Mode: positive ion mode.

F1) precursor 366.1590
high (40-100%): [182.050 [C6H8N5S+]	250.112 [C11H16N5S+]]
mid (10-40%): [194.049 [C7H8N5S+]	366.160 [precursor]]
low (0-10%): [79.091	117.055 [C5H9O3+]	251.113]
Annotation: Ion C16H24N5O3S+, likely [M+H]+ of C16H23N5O3S; structure open. Class: Purine nucleosides. Confidence 0.95. Eluted at 267 s.
Chance of each structure for C16H23N5O3S [M+H]+: 0.19 CSc1nc(NCC=C(C)C)c2ncn(C3CC(O)C(CO)O3)c2n1 (in silico) | 0.81 none of these

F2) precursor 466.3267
high (40-100%): [110.072 [C5H8N3+]	466.327 [precursor]]
mid (10-40%): [95.061 [C5H7N2+]	156.077 [C6H10N3O2+]	420.322 [C24H42N3O3+]]
low (0-10%): [83.061 [C4H7N2+]	111.075	112.087 [C5H10N3+]	422.339 [C24H44N3O3+]]
Annotation: Ion formula C25H44N3O5+; adduct and structure open. Confidence 0.99. Eluted at 268 s.

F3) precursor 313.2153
high (40-100%): [119.086 [C9H11+]	133.101 [C10H13+]	157.101 [C12H13+]	159.117 [C12H15+]	171.117 [C13H15+]	313.216 [precursor]]
mid (10-40%): [85.065 [C5H9O+]	95.086 [C7H11+]	145.101 [C11H13+]	173.133 [C13H17+]	185.133 [C14H17+]	199.148 [C15H19+]	213.163 [C16H21+]]
low (0-10%): [183.117 [C14H15+]]
Annotation: Tentative composition C21H29O2+. Confidence 0.81. Eluted at 270 s.

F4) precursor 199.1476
high (40-100%): [199.148 [precursor]]
mid (10-40%): [143.086 [C11H11+]	157.101 [C12H13+]]
low (0-10%): [52.068	74.097	81.070 [C6H9+]	91.055 [C7H7+]	105.070 [C8H9+]	119.086 [C9H11+]	129.070 [C10H9+]	131.086 [C10H11+]	167.939	171.117 [C13H15+]	184.125 [C14H16+•]]
Annotation: Ion formula C15H19+; adduct and structure open. Confidence 1.00. Eluted at 271 s.

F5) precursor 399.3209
high (40-100%): [70.066 [C4H8N+]	363.300 [C22H39N2O2+]]
mid (10-40%): [58.066 [C3H8N+]	67.055 [C5H7+]	81.070 [C6H9+]	95.086 [C7H11+]	109.101 [C8H13+]	316.264 [C21H34NO+]	334.273 [C21H36NO2+]	381.312 [C22H41N2O3+]]
low (0-10%): [88.076 [C4H10NO+]	121.101 [C9H13+]	231.211	364.299]
Annotation: Ion C22H43N2O4+, likely [M+H]+ of C22H42N2O4; structure open. Confidence 0.93. Eluted at 272 s.

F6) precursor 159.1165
high (40-100%): [159.117 [precursor]]
mid (10-40%): [117.070 [C9H9+]	131.086 [C10H11+]	144.093 [C11H12+•]]
low (0-10%): [67.055 [C5H7+]	91.055 [C7H7+]	105.070 [C8H9+]	119.086 [C9H11+]	128.951	129.070 [C10H9+]	130.077	132.089	146.961	157.101]
Annotation: Ion formula C12H15+; adduct and structure open. Confidence 1.00. Eluted at 272 s.

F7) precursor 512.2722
high (40-100%): [512.273 [precursor]]
mid (10-40%): [302.136	369.215 [C20H30N2NaO3+]	415.220 [C21H32N2NaO5+]]
low (0-10%): [86.097 [C5H12N+]	138.052 [C5H9NNaO2+]	154.084 [C6H13NNaO2+]	189.052 [C9H10NaO3+]	256.130	283.142 [C15H20N2NaO2+]	303.139	370.219	397.212	416.222]
Annotation: Ion C26H39N3NaO6+, likely [M+Na]+ of C26H39N3O6; structure open. Class: Carboxylic acids and derivatives. Confidence 0.97. Eluted at 272 s.

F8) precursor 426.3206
high (40-100%): [355.263 [C24H35O2+]]
mid (10-40%): [81.071 [C6H9+]	93.070 [C7H9+]	95.086 [C7H11+]	105.070 [C8H9+]	135.117	159.117 [C12H15+]	161.132 [C12H17+]	337.253 [C24H33O+]	373.273 [C24H37O3+]]
low (0-10%): [147.117 [C11H15+]	177.127	185.131	356.264]
Annotation: C24H40O5, [M+NH4]+: cholic acid or an isomer (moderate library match). CC(CCC(=O)O)C1CCC2C3C(O)CC4CC(O)CCC4(C)C3CC(O)C12C. Belongs to Lipids and lipid-like molecules / Steroids and steroid derivatives. Eluted at 273 s.

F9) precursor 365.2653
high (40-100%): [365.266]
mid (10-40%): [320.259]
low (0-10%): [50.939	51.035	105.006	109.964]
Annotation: Not annotated. Eluted at 274 s.

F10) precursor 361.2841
high (40-100%): [72.081 [C4H10N+]	344.258 [C22H34NO2+]	361.285 [precursor]]
mid (10-40%): [67.055 [C5H7+]	81.070 [C6H9+]	147.080 [C10H11O+]	151.075 [C9H11O2+]	163.075 [C10H11O2+]	175.076 [C11H11O2+]	175.112 [C12H15O+]	245.190 [C17H25O+]	255.174	273.185 [C18H25O2+]	290.211 [C18H28NO2+]]
Annotation: Ion formula C22H37N2O2+; adduct and structure open. Confidence 0.99. Eluted at 274 s.

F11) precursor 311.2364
high (40-100%): [311.237 [precursor]]
mid (10-40%): [81.070 [C6H9+]	253.195 [C19H25+]	255.211 [C19H27+]	283.242 [C21H31+]	293.226 [C22H29+]]
low (0-10%): [95.086 [C7H11+]	109.102 [C8H13+]	121.101 [C9H13+]	133.101 [C10H13+]	135.117 [C10H15+]	145.101 [C11H13+]	159.117 [C12H15+]	171.116 [C13H15+]]
Annotation: Tentative composition C22H31O+. Confidence 0.50. Eluted at 275 s.
Chance of each structure: 0.29 CC(C=O)C1CCC2C3=CC=C4CC(O)CCC4(C)C3CCC21C as [M+H-H2O]+ | 0.06 CC(C=O)C1CCC2C3C(O)C=C4CC(O)CCC4(C)C3CCC12C as [M+H-2H2O]+ | 0.06 CC(C(=O)O)C1CCC2C3CCC4=CCC=CC4(C)C3CCC12C as [M+H-H2O]+ | 0.59 none of these

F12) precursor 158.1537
high (40-100%): [102.092 [C5H12NO+]	158.154 [precursor]]
mid (10-40%): [57.071 [C4H9+]]
low (0-10%): [125.002]
Annotation: Ion C9H20NO+, likely [M+H]+ of C9H19NO; structure open. Confidence 0.97. Eluted at 277 s.

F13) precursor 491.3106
high (40-100%): [84.081 [C5H10N+]	130.086 [C6H12NO2+]	473.301 [C27H41N2O5+]]
mid (10-40%): [86.097 [C5H12N+]	128.071 [C6H10NO2+]	128.108 [C7H14NO+]	166.159 [C11H20N+]	183.185	255.171 [C13H23N2O3+]	327.196 [C21H27O3+]	405.238 [C22H33N2O5+]	455.291 [C27H39N2O4+]	474.303	491.313 [precursor]]
Annotation: Tentative composition C27H43N2O6+. Confidence 0.77. Eluted at 278 s.

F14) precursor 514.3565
high (40-100%): [59.050 [C3H7O+]	131.070 [C6H11O3+]]
mid (10-40%): [103.076 [C5H11O2+]]
low (0-10%): [117.091 [C6H13O2+]]
Annotation: Ion C24H52NO10+, likely [M+NH4]+ of C24H48O10; structure open. Confidence 0.98. Eluted at 278 s.
Chance of each structure for C24H48O10 [M+NH4]+: 0.16 CC(O)COC(C)COC(C)COC(C)COC(C)COC(C)COC(C)COC(C)C(=O)O (in silico) | 0.08 CC(O)COC(C)COC(C)COC(C)C(=O)OC(C)COC(C)COC(C)COC(C)CO | 0.04 CC(O)COC(C)COC(C)COC(C)COC(C)COC(C)COC(C)COCCC(=O)O | 0.72 none of these

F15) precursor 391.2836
high (40-100%): [159.117 [C12H15+]	355.263 [C24H35O2+]	373.274 [C24H37O3+]]
mid (10-40%): [81.071 [C6H9+]	95.086 [C7H11+]	105.070 [C8H9+]	133.101 [C10H13+]	145.101 [C11H13+]	147.117 [C11H15+]	161.132 [C12H17+]	173.132 [C13H17+]	199.148 [C15H19+]	337.252 [C24H33O+]	356.266]
Annotation: Ion C24H39O4+, likely [M+H]+ of C24H38O4; structure open. Class: Steroids and steroid derivatives. Confidence 0.81. Eluted at 279 s.
Chance of each structure for C24H38O4 [M+H]+: 0.09 CC(CCC(=O)O)C1CCC2C3CC(=O)C4CC(O)CCC4(C)C3CCC12C | 0.05 3beta,7beta-Dihydroxychol-5-en-24-oic Acid, CC(CCC(=O)O)C1CCC2C3C(O)C=C4CC(O)CCC4(C)C3CCC12C | 0.86 none of these

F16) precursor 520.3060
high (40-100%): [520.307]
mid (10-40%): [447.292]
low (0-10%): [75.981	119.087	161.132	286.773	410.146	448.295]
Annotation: No annotation. Eluted at 282 s.

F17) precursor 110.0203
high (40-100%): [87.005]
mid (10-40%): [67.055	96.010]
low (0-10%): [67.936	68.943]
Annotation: Unassigned. Eluted at 285 s.

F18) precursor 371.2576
high (40-100%): [335.236	353.247 [C24H33O2+]	371.258 [precursor]]
mid (10-40%): [93.070 [C7H9+]	107.086 [C8H11+]	119.086 [C9H11+]	133.101 [C10H13+]	135.117 [C10H15+]	145.101 [C11H13+]	157.101 [C12H13+]	159.117 [C12H15+]	175.111 [C12H15O+]	177.127 [C12H17O+]	354.252]
Annotation: Ion formula C24H35O3+; adduct and structure open. Class: Steroids and steroid derivatives. Confidence 1.00. Eluted at 288 s.

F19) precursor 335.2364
high (40-100%): [335.237 [precursor]]
mid (10-40%): [159.117 [C12H15+]]
low (0-10%): [81.071 [C6H9+]	95.086 [C7H11+]	105.070 [C8H9+]	157.101 [C12H13+]	169.102 [C13H13+]	209.133 [C16H17+]	211.148 [C16H19+]	223.148 [C17H19+]	235.150 [C18H19+]	277.195 [C21H25+]	279.174 [C20H23O+]	317.226 [C24H29+]]
Annotation: Tentative composition C24H31O+. Confidence 0.80. Eluted at 290 s.

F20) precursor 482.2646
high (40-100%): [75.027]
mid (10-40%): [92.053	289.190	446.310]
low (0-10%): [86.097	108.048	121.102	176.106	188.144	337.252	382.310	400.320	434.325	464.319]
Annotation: Not annotated. Eluted at 291 s.

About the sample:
Organism: Rattus norvegicus
Instrument: Q Exactive
Preparation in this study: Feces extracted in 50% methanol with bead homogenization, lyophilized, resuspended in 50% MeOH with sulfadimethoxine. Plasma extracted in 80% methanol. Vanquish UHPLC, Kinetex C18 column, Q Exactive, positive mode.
Strain: Sprague Dawley
Treatment: control diet
Latitude and longitude as deposited: 42.06 N, 87.67 W
Time: time point 1
Method: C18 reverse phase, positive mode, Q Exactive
Extract: methanol-water methanol-water (1:1)
Material: feces
Study: ONR Primary - Stool and Plasma
